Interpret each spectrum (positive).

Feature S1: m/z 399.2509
HIGH (30-100%) at m/z 55.055 [C4H7+] 57.070 [C4H9+ (*CCCC)] 101.096 [C6H13O+ (*CCOCCCC)] 199.073 [C6H16O5P+].
MID (5-30%) at m/z 64.978 83.086 [C6H11+] 87.111 98.984 [H4O4P+] 102.000 143.010 [C2H8O5P+] 194.935 262.923 275.092 299.162 [C12H28O6P+ (*OP(=O)(OCCOCCCC)OCCOCCCC)].
LOW (0-5%) at m/z 78.927 100.932.
Interpretation: [M+H]+ of C18H39O7P: Tri(butoxyethyl)phosphate, CCCCOCCOP(=O)(OCCOCCCC)OCCOCCCC. (p = 0.96). tR 6.6 min.
Possible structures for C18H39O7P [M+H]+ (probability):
  Tri(butoxyethyl)phosphate, CCCCOCCOP(=O)(OCCOCCCC)OCCOCCCC 0.96
  not listed 0.04

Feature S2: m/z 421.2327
HIGH (30-100%) at m/z 146.982 [C2H5NaO4P+] 321.143 [C12H27NaO6P+ loss of C6H12O] 421.233 [precursor].
MID (5-30%) at m/z 203.044 [C6H13NaO4P+] 221.055 [C6H15NaO5P+].
LOW (0-5%) at m/z 51.904 51.937 77.038 [C6H5+] 80.948 189.883.
Interpretation: Ion C18H39NaO7P+, likely [M+Na]+ of C18H39O7P; structure open. Class: Organic phosphoric acids and derivatives. (p = 0.99). tR 6.6 min.
Possible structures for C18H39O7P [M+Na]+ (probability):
  Tri(butoxyethyl)phosphate, CCCCOCCOP(=O)(OCCOCCCC)OCCOCCCC 0.17
  not listed 0.83

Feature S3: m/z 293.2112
HIGH (30-100%) at m/z 57.070 [C4H9+] 69.070 [C5H9+] 111.117 [C8H15+ loss of C10H14O3] 183.101 [C10H15O3+ loss of C8H14] 237.148 [C14H21O3+ loss of C4H8] 293.210 [precursor].
MID (5-30%) at m/z 121.101 [C9H13+ loss of C9H16O3] 147.117 [C11H15+ loss of C7H14O3] 181.086 [C10H13O3+ loss of C8H16] 191.143 [C13H19O+ loss of C5H10O2] 247.206 [C17H27O+ loss of CH2O2] 275.201 [C18H27O2+ loss of H2O].
LOW (0-5%) at m/z 185.800.
Interpretation: Ion formula C18H29O3+; adduct and structure open. (p = 0.98). tR 6.7 min.

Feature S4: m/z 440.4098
HIGH (30-100%) at m/z 283.263 [C18H35O2+ loss of C9H19NO] 340.321 [C21H42NO2+ loss of C6H12O] 440.409 [precursor].
MID (5-30%) at m/z 62.060 [C2H8NO+] 85.065 [C5H9O+] 102.091 [C5H12NO+] 300.290 [C18H38NO2+ loss of C9H16O].
LOW (0-5%) at m/z 57.070 [C4H9+] 67.055 81.070 [C6H9+] 83.085 84.081 [C5H10N+] 123.117 [C9H15+].
Interpretation: Ion C27H54NO3+, likely [M+H]+ of C27H53NO3; structure open. Class: Fatty Acyls. (p = 0.98). tR 7.3 min.
Possible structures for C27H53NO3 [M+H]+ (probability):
  CCCCCCCCCCCCCCCC(=O)OCCN1C(C)(C)CC(O)CC1(C)C (in silico) 0.20
  not listed 0.80

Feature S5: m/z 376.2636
HIGH (30-100%) at m/z 86.060 [C4H8NO+] 119.085 [C9H11+] 159.117 [C12H15+] 185.132 [C14H17+ loss of C12H17NO] 376.263 [precursor].
MID (5-30%) at m/z 57.070 [C4H9+] 98.060 [C5H8NO+] 112.076 [C6H10NO+] 117.070 [C9H9+] 131.086 [C10H11+] 145.101 [C11H13+] 157.101 [C12H13+] 171.117 [C13H15+] 249.162 270.185 [C18H24NO+ loss of C8H10].
LOW (0-5%) at m/z 68.935 138.091 [C8H12NO+] 196.231 204.808 344.232.
Interpretation: Tentative composition C26H34NO+. (p = 0.58). tR 7.3 min.

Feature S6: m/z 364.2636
HIGH (30-100%) at m/z 86.060 [C4H8NO+] 364.262 [precursor].
MID (5-30%) at m/z 86.092 94.111 98.061 [C5H8NO+] 108.895 119.086 [C9H11+] 159.117 [C12H15+] 173.132 [C13H17+ loss of C12H17NO] 358.163.
Interpretation: Ion formula C25H34NO+; adduct and structure open. (p = 0.96). tR 7.4 min.

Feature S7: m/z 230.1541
HIGH (30-100%) at m/z 86.060 [C4H8NO+ loss of C11H12] 119.086 [C9H11+ loss of C6H9NO] 145.101 [C11H13+ loss of C4H7NO].
MID (5-30%) at m/z 117.070 [C9H9+ loss of C6H11NO].
LOW (0-5%) at m/z 148.087.
Interpretation: Ion formula C15H20NO+; adduct and structure open. (p = 0.99). tR 7.4 min.

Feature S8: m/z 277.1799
HIGH (30-100%) at m/z 57.070 [C4H9+] 193.122 [C12H17O2+ loss of C5H8O] 277.180 [precursor].
MID (5-30%) at m/z 221.118 [C13H17O3+ loss of C4H8] 259.170 [C17H23O2+ loss of H2O].
LOW (0-5%) at m/z 68.091 73.974 95.085 97.049 165.128.
Interpretation: Ion formula C17H25O3+; adduct and structure open. (p = 1.00). tR 7.6 min.

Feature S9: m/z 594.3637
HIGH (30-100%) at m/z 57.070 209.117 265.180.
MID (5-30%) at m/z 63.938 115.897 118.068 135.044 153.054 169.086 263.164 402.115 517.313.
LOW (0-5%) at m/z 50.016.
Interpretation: Not annotated. tR 7.7 min.

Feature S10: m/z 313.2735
HIGH (30-100%) at m/z 57.070 [C4H9+] 71.086 [C5H11+] 313.275 [precursor].
MID (5-30%) at m/z 57.034 [C3H5O+] 67.055 [C5H7+] 69.070 [C5H9+] 81.070 [C6H9+] 83.086 [C6H11+] 85.101 [C6H13+] 95.086 [C7H11+] 97.101 [C7H13+] 109.101 [C8H13+] 120.131 123.117 [C9H15+ loss of C10H22O3] 242.734 257.245.
LOW (0-5%) at m/z 55.055 [C4H7+] 65.044 69.074 186.961 211.878.
Interpretation: Ion formula C19H37O3+; adduct and structure open. Class: Glycerolipids. (p = 1.00). tR 7.8 min.

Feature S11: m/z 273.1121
HIGH (30-100%) at m/z 135.044 [C8H7O2+ loss of C8H10O2] 199.112 [C14H15O+ loss of C2H2O3] 217.122 [C14H17O2+ loss of C2O2] 227.107 [C15H15O2+ loss of CH2O2] 245.117 [C15H17O3+ loss of CO] 273.112 [precursor].
MID (5-30%) at m/z 57.070 [C4H9+] 79.054 [C6H7+ loss of C10H10O4] 81.070 [C6H9+ loss of C10H8O4] 95.049 [C6H7O+ loss of C10H10O3] 107.049 [C7H7O+ loss of C9H10O3] 109.065 [C7H9O+ loss of C9H8O3] 131.086 [C10H11+ loss of C6H6O4] 143.085 [C11H11+ loss of C5H6O4] 151.075 [C9H11O2+ loss of C7H6O2] 156.093 [C12H12+•] 161.060 [C10H9O2+ loss of C6H8O2] 171.117 [C13H15+ loss of C3H2O4] 175.076 [C11H11O2+ loss of C5H6O2] 175.111 [C12H15O+ loss of C4H2O3] 183.117 [C14H15+ loss of C2H2O4] 189.127 [C13H17O+ loss of C3O3] 201.127 [C14H17O+ loss of C2O3] 203.107 [C13H15O2+ loss of C3H2O2] 217.087 230.094 [C14H14O3+•] 231.101 [C14H15O3+ loss of C2H2O] 255.101 [C16H15O3+ loss of H2O].
Interpretation: Ion formula C16H17O4+; adduct and structure open. (p = 1.00). tR 8.3 min.

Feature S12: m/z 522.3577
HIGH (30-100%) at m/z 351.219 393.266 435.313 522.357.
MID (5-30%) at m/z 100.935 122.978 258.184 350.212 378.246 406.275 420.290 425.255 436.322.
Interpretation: Unknown. tR 9.3 min.

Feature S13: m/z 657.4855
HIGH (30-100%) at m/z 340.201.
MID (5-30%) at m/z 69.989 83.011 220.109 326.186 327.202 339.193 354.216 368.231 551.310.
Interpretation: Unassigned. tR 9.8 min.

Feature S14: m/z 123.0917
HIGH (30-100%) at m/z 123.092 [precursor].
LOW (0-5%) at m/z 67.054 [C5H7+ loss of C2H4N2] 72.937 82.065 [C5H8N+ loss of C2H3N] 90.948.
Interpretation: Ion formula C7H11N2+; adduct and structure open. (p = 1.00). tR 11.8 min.

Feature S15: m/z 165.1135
HIGH (30-100%) at m/z 83.061 [C4H7N2+ loss of C4H6N2] 107.060 [C6H7N2+ loss of C2H6N2] 124.087 [C6H10N3+ loss of C2H3N] 148.087 [C8H10N3+ loss of NH3] 165.114 [precursor].
MID (5-30%) at m/z 59.061 [C2H7N2+ loss of C6H6N2] 66.034 [C4H4N+ loss of C4H9N3].
Interpretation: Ion formula C8H13N4+; adduct and structure open. (p = 1.00). tR 11.8 min.

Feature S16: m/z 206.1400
HIGH (30-100%) at m/z 83.061 [C4H7N2+ loss of C6H9N3] 124.087 [C6H10N3+ loss of C4H6N2] 148.087 [C8H10N3+ loss of C2H6N2] 165.114 [C8H13N4+ loss of C2H3N].
MID (5-30%) at m/z 58.066 [C3H8N+ loss of C7H8N4] 107.060 [C6H7N2+ loss of C4H9N3] 189.113 [C10H13N4+ loss of NH3] 206.140 [precursor].
LOW (0-5%) at m/z 59.061 189.091.
Interpretation: Ion formula C10H16N5+; adduct and structure open. (p = 1.00). tR 11.8 min.

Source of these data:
Source given for the study: environmental samples
MS platform: Q Exactive
Run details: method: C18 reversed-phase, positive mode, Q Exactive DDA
Study: Earth Microbiome Project - EMP500 - Metabolomics v2 - Q-Exactive
